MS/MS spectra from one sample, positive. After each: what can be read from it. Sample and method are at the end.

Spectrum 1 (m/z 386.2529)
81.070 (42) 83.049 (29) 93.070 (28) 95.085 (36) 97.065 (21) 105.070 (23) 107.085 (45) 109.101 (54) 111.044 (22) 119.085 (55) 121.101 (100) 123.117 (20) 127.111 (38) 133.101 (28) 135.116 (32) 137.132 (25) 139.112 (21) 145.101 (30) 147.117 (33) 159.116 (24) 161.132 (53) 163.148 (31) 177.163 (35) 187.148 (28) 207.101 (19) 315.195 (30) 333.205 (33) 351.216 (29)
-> Ion C20H36NO6+, likely [M+NH4]+ of C20H32O6; structure open. Confidence 0.99. RT 3.5 min.
Peak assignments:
  m/z 81.070 C6H9+
  m/z 83.049 C5H7O+
  m/z 93.070 C7H9+
  m/z 95.085 C7H11+
  m/z 97.065 C6H9O+
  m/z 105.070 C8H9+
  m/z 107.085 C8H11+
  m/z 109.101 C8H13+
  m/z 111.044 C6H7O2+
  m/z 119.085 C9H11+
  m/z 121.101 C9H13+
  m/z 123.117 C9H15+
  m/z 127.111 C8H15O+
  m/z 133.101 C10H13+
  m/z 135.116 C10H15+
  m/z 137.132 C10H17+
  m/z 139.112 C9H15O+
  m/z 145.101 C11H13+
  m/z 147.117 C11H15+
  m/z 159.116 C12H15+
  m/z 161.132 C12H17+
  m/z 163.148 C12H19+
  m/z 177.163 C13H21+
  m/z 187.148 C14H19+
  m/z 207.101 C12H15O3+
  m/z 315.195 C20H27O3+ (H9NO3 lost)
  m/z 333.205 C20H29O4+ (2 H2O + NH3 lost)
  m/z 351.216 C20H31O5+ (H2O + NH3 lost)

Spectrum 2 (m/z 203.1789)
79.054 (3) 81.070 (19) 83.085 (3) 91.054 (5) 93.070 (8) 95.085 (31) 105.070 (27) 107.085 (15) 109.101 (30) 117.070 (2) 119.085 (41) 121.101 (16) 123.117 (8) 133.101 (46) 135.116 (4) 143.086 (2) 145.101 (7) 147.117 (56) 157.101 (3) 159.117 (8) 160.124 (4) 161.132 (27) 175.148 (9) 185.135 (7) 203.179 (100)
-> The ion is C15H23+. Confidence 1.00. RT 3.6 min.
Peak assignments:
  m/z 79.054 C6H7+
  m/z 81.070 C6H9+
  m/z 83.085 C6H11+
  m/z 91.054 C7H7+
  m/z 93.070 C7H9+
  m/z 95.085 C7H11+
  m/z 105.070 C8H9+ (C7H14 lost)
  m/z 107.085 C8H11+ (C7H12 lost)
  m/z 109.101 C8H13+ (C7H10 lost)
  m/z 117.070 C9H9+ (C6H14 lost)
  m/z 119.085 C9H11+ (C6H12 lost)
  m/z 121.101 C9H13+ (C6H10 lost)
  m/z 123.117 C9H15+ (C6H8 lost)
  m/z 133.101 C10H13+ (C5H10 lost)
  m/z 135.116 C10H15+ (C5H8 lost)
  m/z 145.101 C11H13+ (C4H10 lost)
  m/z 147.117 C11H15+ (C4H8 lost)
  m/z 159.117 C12H15+ (C3H8 lost)
  m/z 161.132 C12H17+ (C3H6 lost)
  m/z 175.148 C13H19+ (C2H4 lost)
  m/z 203.179 precursor

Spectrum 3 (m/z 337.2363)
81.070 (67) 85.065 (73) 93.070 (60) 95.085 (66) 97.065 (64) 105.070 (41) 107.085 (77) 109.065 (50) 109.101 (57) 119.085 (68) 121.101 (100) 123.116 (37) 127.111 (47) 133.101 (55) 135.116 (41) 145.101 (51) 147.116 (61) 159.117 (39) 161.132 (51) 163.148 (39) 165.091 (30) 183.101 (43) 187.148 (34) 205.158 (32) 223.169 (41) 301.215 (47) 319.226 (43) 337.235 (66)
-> The ion is C20H33O4+. Confidence 1.00. RT 3.6 min.
Peak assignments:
  m/z 81.070 C6H9+
  m/z 85.065 C5H9O+
  m/z 93.070 C7H9+
  m/z 95.085 C7H11+
  m/z 97.065 C6H9O+
  m/z 105.070 C8H9+
  m/z 107.085 C8H11+
  m/z 109.065 C7H9O+
  m/z 109.101 C8H13+
  m/z 119.085 C9H11+
  m/z 121.101 C9H13+
  m/z 123.116 C9H15+
  m/z 127.111 C8H15O+
  m/z 133.101 C10H13+
  m/z 135.116 C10H15+
  m/z 145.101 C11H13+
  m/z 147.116 C11H15+
  m/z 159.117 C12H15+
  m/z 161.132 C12H17+
  m/z 163.148 C12H19+
  m/z 165.091 C10H13O2+
  m/z 183.101 C10H15O3+
  m/z 187.148 C14H19+
  m/z 205.158 C14H21O+
  m/z 223.169 C14H23O2+
  m/z 301.215 C20H29O2+ (2 H2O lost)
  m/z 319.226 C20H31O3+ (H2O lost)
  m/z 337.235 precursor

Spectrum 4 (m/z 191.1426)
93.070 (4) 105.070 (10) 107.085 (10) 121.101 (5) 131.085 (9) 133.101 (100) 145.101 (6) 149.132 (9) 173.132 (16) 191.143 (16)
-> The ion is C13H19O+. Confidence 1.00. RT 3.5 min.
Peak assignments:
  m/z 93.070 C7H9+ (C6H10O lost)
  m/z 105.070 C8H9+ (C5H10O lost)
  m/z 107.085 C8H11+ (C5H8O lost)
  m/z 121.101 C9H13+ (C4H6O lost)
  m/z 131.085 C10H11+ (C3H8O lost)
  m/z 133.101 C10H13+ (C3H6O lost)
  m/z 145.101 C11H13+ (C2H6O lost)
  m/z 149.132 C11H17+ (C2H2O lost)
  m/z 173.132 C13H17+ (H2O lost)
  m/z 191.143 precursor

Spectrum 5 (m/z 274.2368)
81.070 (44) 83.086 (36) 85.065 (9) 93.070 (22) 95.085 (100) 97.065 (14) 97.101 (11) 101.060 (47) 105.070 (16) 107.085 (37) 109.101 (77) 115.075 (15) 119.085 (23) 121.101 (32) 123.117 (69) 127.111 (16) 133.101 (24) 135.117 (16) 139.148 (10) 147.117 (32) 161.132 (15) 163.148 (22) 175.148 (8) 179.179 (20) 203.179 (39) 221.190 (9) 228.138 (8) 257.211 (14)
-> Ion C15H32NO3+, likely [M+NH4]+ of C15H28O3; structure open. Likely class: Prenol lipids. Confidence 0.95. RT 3.5 min.
Peak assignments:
  m/z 81.070 C6H9+
  m/z 83.086 C6H11+
  m/z 85.065 C5H9O+
  m/z 93.070 C7H9+
  m/z 95.085 C7H11+
  m/z 97.065 C6H9O+
  m/z 97.101 C7H13+
  m/z 101.060 C5H9O2+
  m/z 105.070 C8H9+
  m/z 107.085 C8H11+
  m/z 109.101 C8H13+
  m/z 115.075 C6H11O2+
  m/z 119.085 C9H11+
  m/z 121.101 C9H13+
  m/z 123.117 C9H15+
  m/z 127.111 C8H15O+
  m/z 133.101 C10H13+
  m/z 135.117 C10H15+
  m/z 139.148 C10H19+
  m/z 147.117 C11H15+
  m/z 161.132 C12H17+
  m/z 163.148 C12H19+
  m/z 175.148 C13H19+ (C2H13NO3 lost)
  m/z 179.179 C13H23+ (C2H9NO3 lost)
  m/z 203.179 C15H23+ (H9NO3 lost)
  m/z 221.190 C15H25O+ (2 H2O + NH3 lost)
  m/z 257.211 C15H29O3+ (NH3 lost)

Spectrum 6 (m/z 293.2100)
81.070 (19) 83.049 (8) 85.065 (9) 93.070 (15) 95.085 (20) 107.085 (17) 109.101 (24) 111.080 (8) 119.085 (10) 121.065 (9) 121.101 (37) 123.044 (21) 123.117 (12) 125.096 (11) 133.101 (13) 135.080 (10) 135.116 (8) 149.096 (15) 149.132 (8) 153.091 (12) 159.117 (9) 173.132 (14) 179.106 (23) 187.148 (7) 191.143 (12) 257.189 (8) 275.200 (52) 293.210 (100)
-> Ion C18H29O3+, likely [M+H]+ of C18H28O3; structure open. Confidence 0.72. RT 3.6 min.
Peak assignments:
  m/z 81.070 C6H9+
  m/z 83.049 C5H7O+
  m/z 85.065 C5H9O+
  m/z 93.070 C7H9+
  m/z 95.085 C7H11+
  m/z 107.085 C8H11+
  m/z 109.101 C8H13+
  m/z 111.080 C7H11O+
  m/z 119.085 C9H11+
  m/z 121.065 C8H9O+
  m/z 121.101 C9H13+
  m/z 123.044 C7H7O2+
  m/z 123.117 C9H15+
  m/z 125.096 C8H13O+
  m/z 133.101 C10H13+
  m/z 135.080 C9H11O+
  m/z 135.116 C10H15+
  m/z 149.096 C10H13O+
  m/z 149.132 C11H17+
  m/z 153.091 C9H13O2+
  m/z 159.117 C12H15+
  m/z 173.132 C13H17+
  m/z 179.106 C11H15O2+
  m/z 187.148 C14H19+
  m/z 191.143 C13H19O+
  m/z 257.189 C18H25O+ (2 H2O lost)
  m/z 275.200 C18H27O2+ (H2O lost)
  m/z 293.210 precursor

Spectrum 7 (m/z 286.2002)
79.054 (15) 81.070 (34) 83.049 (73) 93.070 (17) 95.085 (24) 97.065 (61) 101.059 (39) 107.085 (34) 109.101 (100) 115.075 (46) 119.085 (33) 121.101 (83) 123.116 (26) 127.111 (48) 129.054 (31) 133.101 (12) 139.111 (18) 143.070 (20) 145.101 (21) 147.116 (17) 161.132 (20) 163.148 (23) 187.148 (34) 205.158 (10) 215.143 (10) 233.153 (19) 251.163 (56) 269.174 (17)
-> The ion is C15H28NO4+. Confidence 0.93. RT 3.5 min.
Peak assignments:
  m/z 79.054 C6H7+
  m/z 81.070 C6H9+
  m/z 83.049 C5H7O+
  m/z 93.070 C7H9+
  m/z 95.085 C7H11+
  m/z 97.065 C6H9O+
  m/z 101.059 C5H9O2+
  m/z 107.085 C8H11+
  m/z 109.101 C8H13+
  m/z 115.075 C6H11O2+
  m/z 119.085 C9H11+
  m/z 121.101 C9H13+
  m/z 123.116 C9H15+
  m/z 127.111 C8H15O+
  m/z 129.054 C6H9O3+
  m/z 133.101 C10H13+
  m/z 139.111 C9H15O+
  m/z 143.070 C7H11O3+
  m/z 145.101 C11H13+
  m/z 147.116 C11H15+
  m/z 161.132 C12H17+
  m/z 163.148 C12H19+
  m/z 187.148 C14H19+ (CH9NO4 lost)
  m/z 205.158 C14H21O+ (CH7NO3 lost)
  m/z 215.143 C15H19O+ (H9NO3 lost)
  m/z 233.153 C15H21O2+ (2 H2O + NH3 lost)
  m/z 251.163 C15H23O3+ (H2O + NH3 lost)
  m/z 269.174 C15H25O4+ (NH3 lost)

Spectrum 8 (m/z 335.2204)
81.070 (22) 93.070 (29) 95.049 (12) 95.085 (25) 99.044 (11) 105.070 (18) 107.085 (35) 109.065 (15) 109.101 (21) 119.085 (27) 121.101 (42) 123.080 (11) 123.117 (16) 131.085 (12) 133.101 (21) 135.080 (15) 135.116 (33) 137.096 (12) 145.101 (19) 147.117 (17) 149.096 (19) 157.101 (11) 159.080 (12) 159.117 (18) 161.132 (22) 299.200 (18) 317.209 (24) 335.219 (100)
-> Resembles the [M+H]+ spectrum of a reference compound (CC1=C(CCC(C)CC(=O)O)C2(C)CCCC(C)(C)C2C(=O)C1, m/z 321.2424); the precursor differs by +O -H2. 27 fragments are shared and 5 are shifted. Likely C20H30O4, observed as [M+H]+. The scaffold is a hypothesis. RT 3.5 min.
Peak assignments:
  m/z 81.070 C6H9+
  m/z 93.070 C7H9+
  m/z 95.049 C6H7O+
  m/z 95.085 C7H11+
  m/z 105.070 C8H9+
  m/z 107.085 C8H11+
  m/z 109.065 C7H9O+
  m/z 109.101 C8H13+
  m/z 119.085 C9H11+
  m/z 121.101 C9H13+
  m/z 123.080 C8H11O+
  m/z 123.117 C9H15+
  m/z 131.085 C10H11+
  m/z 133.101 C10H13+
  m/z 135.080 C9H11O+
  m/z 135.116 C10H15+
  m/z 137.096 C9H13O+
  m/z 145.101 C11H13+
  m/z 147.117 C11H15+
  m/z 149.096 C10H13O+
  m/z 159.080 C11H11O+
  m/z 159.117 C12H15+
  m/z 161.132 C12H17+
  m/z 299.200 C20H27O2+ (2 H2O lost)
  m/z 317.209 C20H29O3+ (H2O lost)
  m/z 335.219 precursor

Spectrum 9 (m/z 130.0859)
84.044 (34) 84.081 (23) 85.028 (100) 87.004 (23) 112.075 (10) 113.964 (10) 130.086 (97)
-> The ion is C6H12NO2+. Confidence 1.00. RT 3.6 min.
Peak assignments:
  m/z 84.044 C4H6NO+ (C2H6O lost)
  m/z 84.081 C5H10N+ (CH2O2 lost)
  m/z 85.028 C4H5O2+ (C2H7N lost)
  m/z 112.075 C6H10NO+ (H2O lost)
  m/z 130.086 precursor

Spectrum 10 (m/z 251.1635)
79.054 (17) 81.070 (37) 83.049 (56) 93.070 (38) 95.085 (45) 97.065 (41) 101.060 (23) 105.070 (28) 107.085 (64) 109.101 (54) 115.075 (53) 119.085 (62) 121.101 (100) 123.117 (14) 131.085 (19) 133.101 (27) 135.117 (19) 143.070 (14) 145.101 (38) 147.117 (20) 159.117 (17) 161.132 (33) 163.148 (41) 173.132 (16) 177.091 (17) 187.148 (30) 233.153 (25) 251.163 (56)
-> The ion is C15H23O3+. Confidence 1.00. Possibly an in-source product of scan 7. RT 3.6 min.
Peak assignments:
  m/z 79.054 C6H7+
  m/z 81.070 C6H9+
  m/z 83.049 C5H7O+
  m/z 93.070 C7H9+
  m/z 95.085 C7H11+
  m/z 97.065 C6H9O+
  m/z 101.060 C5H9O2+
  m/z 105.070 C8H9+
  m/z 107.085 C8H11+
  m/z 109.101 C8H13+
  m/z 115.075 C6H11O2+
  m/z 119.085 C9H11+
  m/z 121.101 C9H13+
  m/z 123.117 C9H15+
  m/z 131.085 C10H11+
  m/z 133.101 C10H13+
  m/z 135.117 C10H15+
  m/z 143.070 C7H11O3+
  m/z 145.101 C11H13+
  m/z 147.117 C11H15+
  m/z 159.117 C12H15+ (C3H8O3 lost)
  m/z 161.132 C12H17+ (C3H6O3 lost)
  m/z 163.148 C12H19+ (C3H4O3 lost)
  m/z 173.132 C13H17+ (C2H6O3 lost)
  m/z 177.091 C11H13O2+ (C4H10O lost)
  m/z 187.148 C14H19+ (CH2O2 + H2O lost)
  m/z 233.153 C15H21O2+ (H2O lost)
  m/z 251.163 precursor

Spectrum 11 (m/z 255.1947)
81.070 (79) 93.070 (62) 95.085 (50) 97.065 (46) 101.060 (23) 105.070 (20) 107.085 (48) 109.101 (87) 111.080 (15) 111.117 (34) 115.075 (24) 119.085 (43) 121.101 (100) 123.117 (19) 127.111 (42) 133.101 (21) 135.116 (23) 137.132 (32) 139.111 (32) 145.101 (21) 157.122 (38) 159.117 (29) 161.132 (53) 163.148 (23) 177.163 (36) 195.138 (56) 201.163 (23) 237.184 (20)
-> The ion is C15H27O3+. Confidence 1.00. RT 3.5 min.
Peak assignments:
  m/z 81.070 C6H9+
  m/z 93.070 C7H9+
  m/z 95.085 C7H11+
  m/z 97.065 C6H9O+
  m/z 101.060 C5H9O2+
  m/z 105.070 C8H9+
  m/z 107.085 C8H11+
  m/z 109.101 C8H13+
  m/z 111.080 C7H11O+
  m/z 111.117 C8H15+
  m/z 115.075 C6H11O2+
  m/z 119.085 C9H11+
  m/z 121.101 C9H13+
  m/z 123.117 C9H15+
  m/z 127.111 C8H15O+
  m/z 133.101 C10H13+
  m/z 135.116 C10H15+
  m/z 137.132 C10H17+
  m/z 139.111 C9H15O+
  m/z 157.122 C9H17O2+ (C6H10O lost)
  m/z 159.117 C12H15+ (C3H12O3 lost)
  m/z 161.132 C12H17+ (C3H10O3 lost)
  m/z 163.148 C12H19+ (C3H8O3 lost)
  m/z 177.163 C13H21+ (C2H6O3 lost)
  m/z 195.138 C12H19O2+ (C3H8O lost)
  m/z 201.163 C15H21+ (3 H2O lost)
  m/z 237.184 C15H25O2+ (H2O lost)

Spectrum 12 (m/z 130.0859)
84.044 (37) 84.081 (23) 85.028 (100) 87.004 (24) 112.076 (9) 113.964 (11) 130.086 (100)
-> The ion is C6H12NO2+. Confidence 1.00. RT 3.5 min.
Peak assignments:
  m/z 84.044 C4H6NO+ (C2H6O lost)
  m/z 84.081 C5H10N+ (CH2O2 lost)
  m/z 85.028 C4H5O2+ (C2H7N lost)
  m/z 112.076 C6H10NO+ (H2O lost)
  m/z 130.086 precursor

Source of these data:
Instrument: Q Exactive
Study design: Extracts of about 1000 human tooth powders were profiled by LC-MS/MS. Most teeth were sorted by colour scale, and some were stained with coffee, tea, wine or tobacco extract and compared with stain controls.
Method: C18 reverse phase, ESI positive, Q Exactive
Run type: standard
Extract: methanol-water (1:1)
Material: tobacco stain extract
Project: phase2 1000 teeth
Accession: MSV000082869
